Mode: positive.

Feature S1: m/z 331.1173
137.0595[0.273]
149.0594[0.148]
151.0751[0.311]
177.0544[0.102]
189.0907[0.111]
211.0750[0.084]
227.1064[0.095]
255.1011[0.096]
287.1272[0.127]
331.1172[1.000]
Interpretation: Ion formula C18H19O6+; adduct and structure open. Estimated probability 0.98. Observed at 227 s.
Peak assignments: 331.1172 C18H19O6+ precursor; 287.1272 C17H19O4+ (CO2 lost); 255.1011 C16H15O3+ (C2H4O3 lost); 227.1064 C15H15O2+; 211.0750 C14H11O2+; 189.0907 C12H13O2+; 177.0544 C10H9O3+; 151.0751 C9H11O2+; 149.0594 C9H9O2+; 137.0595 C8H9O2+

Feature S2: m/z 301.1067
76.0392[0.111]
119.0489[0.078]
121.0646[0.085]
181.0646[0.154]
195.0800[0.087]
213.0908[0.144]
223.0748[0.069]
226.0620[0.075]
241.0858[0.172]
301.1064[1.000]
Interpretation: C17H17O5+; most likely C17H16O5 as [M+H]+. No structure assigned. Estimated probability 0.94. Observed at 229 s.
Peak assignments: 301.1064 C17H17O5+ precursor; 241.0858 C15H13O3+ (C2H4O2 lost); 226.0620 C14H10O3+•; 223.0748 C15H11O2+ (C2H6O3 lost); 213.0908 C14H13O2+ (C3H4O3 lost); 195.0800 C14H11O+; 181.0646 C13H9O+; 121.0646 C8H9O+; 119.0489 C8H7O+

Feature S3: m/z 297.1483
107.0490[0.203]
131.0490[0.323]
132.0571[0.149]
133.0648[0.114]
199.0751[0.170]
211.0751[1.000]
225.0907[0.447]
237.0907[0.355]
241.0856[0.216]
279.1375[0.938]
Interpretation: Ion formula C19H21O3+; adduct and structure open. Estimated probability 1.00. Observed at 229 s.
Peak assignments: 279.1375 C19H19O2+ (H2O lost); 241.0856 C15H13O3+ (C4H8 lost); 237.0907 C16H13O2+ (C3H8O lost); 225.0907 C15H13O2+ (C4H8O lost); 211.0751 C14H11O2+ (C5H10O lost); 199.0751 C13H11O2+ (C6H10O lost); 133.0648 C9H9O+; 132.0571 C9H8O+•; 131.0490 C9H7O+; 107.0490 C7H7O+

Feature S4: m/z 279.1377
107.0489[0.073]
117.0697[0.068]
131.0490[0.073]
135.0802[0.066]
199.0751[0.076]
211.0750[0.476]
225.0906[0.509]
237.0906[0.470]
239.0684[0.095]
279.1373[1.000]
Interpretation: Ion formula C19H19O2+; adduct and structure open. Estimated probability 0.99. Observed at 230 s.
Peak assignments: 279.1373 C19H19O2+ precursor; 237.0906 C16H13O2+ (C3H6 lost); 225.0906 C15H13O2+ (C4H6 lost); 211.0750 C14H11O2+ (C5H8 lost); 199.0751 C13H11O2+ (C6H8 lost); 135.0802 C9H11O+; 131.0490 C9H7O+; 117.0697 C9H9+; 107.0489 C7H7O+

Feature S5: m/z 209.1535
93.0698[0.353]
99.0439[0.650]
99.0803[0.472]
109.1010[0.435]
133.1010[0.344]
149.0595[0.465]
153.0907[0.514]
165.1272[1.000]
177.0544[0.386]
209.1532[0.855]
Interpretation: Ion formula C13H21O2+; adduct and structure open. Estimated probability 1.00. Observed at 232 s.
Peak assignments: 209.1532 C13H21O2+ precursor; 165.1272 C11H17O+ (C2H4O lost); 153.0907 C9H13O2+ (C4H8 lost); 133.1010 C10H13+ (C3H8O2 lost); 109.1010 C8H13+; 99.0803 C6H11O+; 99.0439 C5H7O2+; 93.0698 C7H9+

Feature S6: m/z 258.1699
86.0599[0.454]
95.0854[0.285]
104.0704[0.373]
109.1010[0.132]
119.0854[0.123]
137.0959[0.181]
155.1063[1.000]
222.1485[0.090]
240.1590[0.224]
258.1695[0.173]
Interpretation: C13H24NO4+; most likely C13H23NO4 as [M+H]+. No structure assigned. Estimated probability 0.89. Observed at 232 s.
Peak assignments: 258.1695 C13H24NO4+ precursor; 240.1590 C13H22NO3+ (H2O lost); 222.1485 C13H20NO2+ (2 H2O lost); 155.1063 C9H15O2+; 137.0959 C9H13O+; 119.0854 C9H11+; 109.1010 C8H13+; 104.0704 C4H10NO2+; 95.0854 C7H11+; 86.0599 C4H8NO+

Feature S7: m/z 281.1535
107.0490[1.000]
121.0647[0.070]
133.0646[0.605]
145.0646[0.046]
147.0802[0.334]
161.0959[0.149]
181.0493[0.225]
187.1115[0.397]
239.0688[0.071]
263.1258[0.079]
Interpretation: Ion formula C19H21O2+; adduct and structure open. Estimated probability 0.98. Observed at 234 s.
Peak assignments: 187.1115 C13H15O+ (C6H6O lost); 161.0959 C11H13O+; 147.0802 C10H11O+; 145.0646 C10H9O+; 133.0646 C9H9O+; 121.0647 C8H9O+; 107.0490 C7H7O+

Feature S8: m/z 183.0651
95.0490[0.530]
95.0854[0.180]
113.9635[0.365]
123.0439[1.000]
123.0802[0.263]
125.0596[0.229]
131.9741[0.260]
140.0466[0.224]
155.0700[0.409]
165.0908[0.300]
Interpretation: C9H11O4+; most likely C9H10O4 as [M+H]+. No structure assigned. Estimated probability 0.99. Observed at 237 s.
Peak assignments: 155.0700 C8H11O3+ (CO lost); 140.0466 C7H8O3+•; 125.0596 C7H9O2+ (C2H2O2 lost); 123.0439 C7H7O2+ (C2H4O2 lost); 95.0854 C7H11+ (C2O4 lost); 95.0490 C6H7O+ (C3H4O3 lost)

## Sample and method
Source given for the study: built environment
MS platform: Q Exactive
Surface location: elevatorFloor
Extract: 50% ethanol
Setting: research building
Method: C18 positive ESI Q Exactive Plus
Material: cloth surface swab
Data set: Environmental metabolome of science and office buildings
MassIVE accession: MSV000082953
